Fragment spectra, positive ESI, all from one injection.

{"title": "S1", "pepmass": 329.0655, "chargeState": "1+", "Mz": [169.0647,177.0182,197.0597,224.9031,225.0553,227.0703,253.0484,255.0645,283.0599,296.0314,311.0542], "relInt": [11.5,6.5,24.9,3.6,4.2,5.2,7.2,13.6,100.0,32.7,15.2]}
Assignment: C17H13O7+; most likely C17H12O7 as [M+H]+. No structure assigned. (p = 0.96). RT = 4.2 min.
Assigned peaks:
  169.0647 = C12H9O+ (C5H4O6 lost)
  177.0182 = C9H5O4+ (C8H8O3 lost)
  197.0597 = C13H9O2+ (C4H4O5 lost)
  225.0553 = C14H9O3+ (C3H4O4 lost)
  227.0703 = C14H11O3+ (C3H2O4 lost)
  255.0645 = C15H11O4+ (C2H2O3 lost)
  283.0599 = C16H11O5+ (CH2O2 lost)

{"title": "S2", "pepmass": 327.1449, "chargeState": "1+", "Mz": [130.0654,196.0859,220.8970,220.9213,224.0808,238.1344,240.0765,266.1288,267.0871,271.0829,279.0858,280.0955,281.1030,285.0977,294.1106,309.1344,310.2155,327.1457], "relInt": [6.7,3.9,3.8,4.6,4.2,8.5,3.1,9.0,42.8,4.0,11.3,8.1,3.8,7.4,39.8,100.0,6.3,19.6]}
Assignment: Ion formula probably C17H19N4O3+. (p = 0.85). RT = 4.4 min.
Assigned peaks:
  130.0654 = C9H8N+ (C8H11N3O3 lost)
  238.1344 = C15H16N3+ (C2H3NO3 lost)
  266.1288 = C16H16N3O+ (CH3NO2 lost)
  267.0871 = C14H11N4O2+ (C3H8O lost)
  271.0829 = C13H11N4O3+ (C4H8 lost)
  285.0977 = C14H13N4O3+ (C3H6 lost)
  294.1106 = C16H14N4O2+•
  309.1344 = C17H17N4O2+ (H2O lost)
  327.1457 = precursor

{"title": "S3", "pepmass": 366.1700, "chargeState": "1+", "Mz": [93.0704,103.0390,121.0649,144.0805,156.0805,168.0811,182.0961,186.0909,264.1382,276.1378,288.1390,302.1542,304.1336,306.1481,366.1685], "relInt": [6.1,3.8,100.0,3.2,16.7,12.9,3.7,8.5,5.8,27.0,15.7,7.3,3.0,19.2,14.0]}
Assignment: Ion formula C22H24NO4+; adduct and structure open. (p = 0.95). RT = 4.1 min.
Assigned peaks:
  93.0704 = C7H9+
  121.0649 = C8H9O+
  156.0805 = C11H10N+
  168.0811 = C12H10N+ (C10H14O4 lost)
  186.0909 = C12H12NO+ (C10H12O3 lost)
  264.1382 = C18H18NO+ (C4H6O3 lost)
  276.1378 = C19H18NO+ (C3H6O3 lost)
  288.1390 = C20H18NO+ (C2H6O3 lost)
  302.1542 = C21H20NO+ (CH2O2 + H2O lost)
  366.1685 = precursor

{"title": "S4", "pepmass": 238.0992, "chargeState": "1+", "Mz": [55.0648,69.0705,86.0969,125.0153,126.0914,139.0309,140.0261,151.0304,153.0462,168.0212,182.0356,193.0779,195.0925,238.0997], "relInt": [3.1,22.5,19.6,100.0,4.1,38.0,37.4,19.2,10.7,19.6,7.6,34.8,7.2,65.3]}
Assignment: Ion formula C13H17ClNO+; adduct and structure open. (p = 0.96). RT = 4.8 min.
Assigned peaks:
  69.0705 = C5H9+ (C8H8ClNO lost)
  86.0969 = C5H12N+ (C8H5ClO lost)
  125.0153 = C7H6Cl+ (C6H11NO lost)
  126.0914 = C7H12NO+ (C6H5Cl lost)
  139.0309 = C8H8Cl+ (C5H9NO lost)
  140.0261 = C7H7ClN+ (C6H10O lost)
  151.0304 = C9H8Cl+ (C4H9NO lost)
  153.0462 = C9H10Cl+ (C4H7NO lost)
  168.0212 = C8H7ClNO+ (C5H10 lost)
  193.0779 = C12H14Cl+ (CH3NO lost)
  238.0997 = precursor

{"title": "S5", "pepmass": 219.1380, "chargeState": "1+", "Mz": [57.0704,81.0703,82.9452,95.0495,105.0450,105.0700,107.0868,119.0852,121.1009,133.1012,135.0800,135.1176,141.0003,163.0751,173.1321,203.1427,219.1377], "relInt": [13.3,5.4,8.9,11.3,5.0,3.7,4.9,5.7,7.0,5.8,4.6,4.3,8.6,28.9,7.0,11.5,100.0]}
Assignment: Ion formula C14H19O2+; adduct and structure open. (p = 0.99). RT = 4.7 min.
Assigned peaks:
  57.0704 = C4H9+ (C10H10O2 lost)
  81.0703 = C6H9+ (C8H10O2 lost)
  95.0495 = C6H7O+ (C8H12O lost)
  105.0700 = C8H9+ (C6H10O2 lost)
  119.0852 = C9H11+ (C5H8O2 lost)
  121.1009 = C9H13+ (C5H6O2 lost)
  133.1012 = C10H13+ (C4H6O2 lost)
  135.0800 = C9H11O+ (C5H8O lost)
  135.1176 = C10H15+ (C4H4O2 lost)
  163.0751 = C10H11O2+ (C4H8 lost)
  173.1321 = C13H17+ (CH2O2 lost)
  219.1377 = precursor

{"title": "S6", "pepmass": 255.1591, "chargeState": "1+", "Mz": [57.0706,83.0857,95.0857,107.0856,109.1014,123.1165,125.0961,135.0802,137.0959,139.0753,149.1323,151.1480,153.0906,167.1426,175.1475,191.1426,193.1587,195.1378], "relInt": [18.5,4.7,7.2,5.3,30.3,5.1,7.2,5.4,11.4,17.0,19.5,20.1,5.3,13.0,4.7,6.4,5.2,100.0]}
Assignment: C14H23O4+; most likely C14H22O4 as [M+H]+. No structure assigned. (p = 0.91). RT = 4.5 min.
Assigned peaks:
  57.0706 = C4H9+ (C10H14O4 lost)
  83.0857 = C6H11+ (C8H12O4 lost)
  95.0857 = C7H11+ (C7H12O4 lost)
  107.0856 = C8H11+ (C6H12O4 lost)
  109.1014 = C8H13+ (C6H10O4 lost)
  123.1165 = C9H15+ (C5H8O4 lost)
  125.0961 = C8H13O+ (C6H10O3 lost)
  135.0802 = C9H11O+ (C5H12O3 lost)
  137.0959 = C9H13O+ (C5H10O3 lost)
  139.0753 = C8H11O2+ (C6H12O2 lost)
  149.1323 = C11H17+ (C3H6O4 lost)
  151.1480 = C11H19+ (C3H4O4 lost)
  153.0906 = C9H13O2+ (C5H10O2 lost)
  167.1426 = C11H19O+ (C3H4O3 lost)
  175.1475 = C13H19+ (CH4O4 lost)
  191.1426 = C13H19O+ (CH2O2 + H2O lost)
  193.1587 = C13H21O+ (CH2O3 lost)
  195.1378 = C12H19O2+ (C2H4O2 lost)

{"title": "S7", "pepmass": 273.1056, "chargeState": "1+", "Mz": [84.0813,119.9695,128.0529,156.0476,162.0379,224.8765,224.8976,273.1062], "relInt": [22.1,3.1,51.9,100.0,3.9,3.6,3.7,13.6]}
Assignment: Ion formula C15H17N2OS+; adduct and structure open. (p = 0.97). RT = 4.4 min.
Assigned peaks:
  84.0813 = C5H10N+ (C10H7NOS lost)
  128.0529 = C6H10NS+ (C9H7NO lost)
  156.0476 = C7H10NOS+ (C8H7N lost)
  273.1062 = precursor

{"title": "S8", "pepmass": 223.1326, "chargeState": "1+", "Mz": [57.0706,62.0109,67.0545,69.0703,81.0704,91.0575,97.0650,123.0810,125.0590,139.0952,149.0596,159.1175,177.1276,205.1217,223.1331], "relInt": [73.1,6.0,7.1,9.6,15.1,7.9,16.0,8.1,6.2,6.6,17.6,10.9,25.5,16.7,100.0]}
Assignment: C13H19O3+; most likely C13H18O3 as [M+H]+. No structure assigned. (p = 0.90). RT = 4.3 min.
Assigned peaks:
  57.0706 = C4H9+ (C9H10O3 lost)
  67.0545 = C5H7+ (C8H12O3 lost)
  69.0703 = C5H9+ (C8H10O3 lost)
  81.0704 = C6H9+ (C7H10O3 lost)
  97.0650 = C6H9O+ (C7H10O2 lost)
  123.0810 = C8H11O+ (C5H8O2 lost)
  125.0590 = C7H9O2+ (C6H10O lost)
  149.0596 = C9H9O2+ (C4H10O lost)
  159.1175 = C12H15+ (CH2O2 + H2O lost)
  177.1276 = C12H17O+ (CH2O2 lost)
  205.1217 = C13H17O2+ (H2O lost)
  223.1331 = precursor

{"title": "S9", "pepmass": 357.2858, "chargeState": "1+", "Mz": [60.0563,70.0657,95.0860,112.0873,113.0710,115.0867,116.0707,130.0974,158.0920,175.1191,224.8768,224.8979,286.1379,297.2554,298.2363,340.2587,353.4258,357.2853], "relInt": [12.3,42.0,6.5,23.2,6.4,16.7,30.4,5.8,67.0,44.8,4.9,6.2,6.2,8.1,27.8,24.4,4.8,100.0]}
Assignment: [M+H]+ of Arg-C12:0 (C18H36N4O3); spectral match. CCCCCCCCCCCC(=O)NC(CCCNC(=N)N)C(=O)O The spectrum does not place double bonds or branches. (Organic acids and derivatives > Carboxylic acids and derivatives). RT = 4.6 min.
Assigned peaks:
  70.0657 = C4H8N+
  95.0860 = C7H11+
  112.0873 = C5H10N3+
  113.0710 = C5H9N2O+
  115.0867 = C5H11N2O+
  116.0707 = C5H10NO2+
  130.0974 = C5H12N3O+
  158.0920 = C6H12N3O2+ (C12H25NO lost)
  175.1191 = C6H15N4O2+ (C12H22O lost)
  357.2853 = precursor

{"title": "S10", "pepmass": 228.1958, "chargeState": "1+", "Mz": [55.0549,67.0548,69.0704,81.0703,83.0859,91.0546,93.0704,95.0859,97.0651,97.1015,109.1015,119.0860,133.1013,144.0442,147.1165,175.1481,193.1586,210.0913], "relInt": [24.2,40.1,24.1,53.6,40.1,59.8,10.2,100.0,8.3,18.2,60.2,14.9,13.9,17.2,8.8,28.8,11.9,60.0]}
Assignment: Ion formula C13H26NO2+; adduct and structure open. (p = 0.98). RT = 4.5 min.
Assigned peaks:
  55.0549 = C4H7+ (C9H19NO2 lost)
  67.0548 = C5H7+ (C8H19NO2 lost)
  69.0704 = C5H9+ (C8H17NO2 lost)
  81.0703 = C6H9+ (C7H17NO2 lost)
  83.0859 = C6H11+ (C7H15NO2 lost)
  91.0546 = C7H7+ (C6H19NO2 lost)
  93.0704 = C7H9+ (C6H17NO2 lost)
  95.0859 = C7H11+ (C6H15NO2 lost)
  97.0651 = C6H9O+ (C7H17NO lost)
  97.1015 = C7H13+ (C6H13NO2 lost)
  109.1015 = C8H13+ (C5H13NO2 lost)
  119.0860 = C9H11+ (C4H15NO2 lost)
  133.1013 = C10H13+ (C3H13NO2 lost)
  147.1165 = C11H15+ (C2H11NO2 lost)
  175.1481 = C13H19+ (2 H2O + NH3 lost)
  193.1586 = C13H21O+ (H2O + NH3 lost)

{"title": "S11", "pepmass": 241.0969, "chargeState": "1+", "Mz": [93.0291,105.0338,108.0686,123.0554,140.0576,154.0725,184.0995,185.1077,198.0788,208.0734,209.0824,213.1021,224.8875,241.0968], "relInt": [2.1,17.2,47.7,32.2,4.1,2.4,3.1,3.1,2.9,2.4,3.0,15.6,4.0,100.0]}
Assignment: C14H13N2O2+; most likely C14H12N2O2 as [M+H]+. No structure assigned. (p = 0.85). RT = 4.8 min.
Assigned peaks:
  105.0338 = C7H5O+ (C7H8N2O lost)
  108.0686 = C6H8N2+•
  123.0554 = C6H7N2O+ (C8H6O lost)
  185.1077 = C12H13N2+ (C2O2 lost)
  213.1021 = C13H13N2O+ (CO lost)
  241.0968 = precursor
Possible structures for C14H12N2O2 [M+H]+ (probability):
  0.41 1-(3,4-diaminophenyl)-2-phenylethane-1,2-dione, Nc1ccc(C(=O)C(=O)c2ccccc2)cc1N
  0.12 1-(3,5-diaminophenyl)-2-phenylethane-1,2-dione, Nc1cc(N)cc(C(=O)C(=O)c2ccccc2)c1
  0.47 none of these

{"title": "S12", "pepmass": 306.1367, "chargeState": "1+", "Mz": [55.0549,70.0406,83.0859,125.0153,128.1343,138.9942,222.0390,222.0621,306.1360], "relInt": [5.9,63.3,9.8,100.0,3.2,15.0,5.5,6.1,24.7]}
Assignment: C16H21ClN3O+; most likely C16H20ClN3O as [M+H]+. No structure assigned. Likely class: Benzene and substituted derivatives. (p = 1.00). RT = 4.6 min.
Assigned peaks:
  55.0549 = C4H7+
  83.0859 = C6H11+
  125.0153 = C7H6Cl+ (C9H15N3O lost)
  138.9942 = C7H4ClO+ (C9H17N3 lost)
  306.1360 = precursor
Possible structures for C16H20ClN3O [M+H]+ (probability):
  0.20 CC(C)(C1CC1)C(O)(Cn1cncn1)c1ccc(Cl)cc1
  0.80 none of these

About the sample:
Organism: Escherichia coli
Instrument: Q Exactive HF
Preparation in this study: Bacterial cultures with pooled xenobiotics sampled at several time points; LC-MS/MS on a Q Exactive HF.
Time: time point 9
Method: Q Exactive HF
Project: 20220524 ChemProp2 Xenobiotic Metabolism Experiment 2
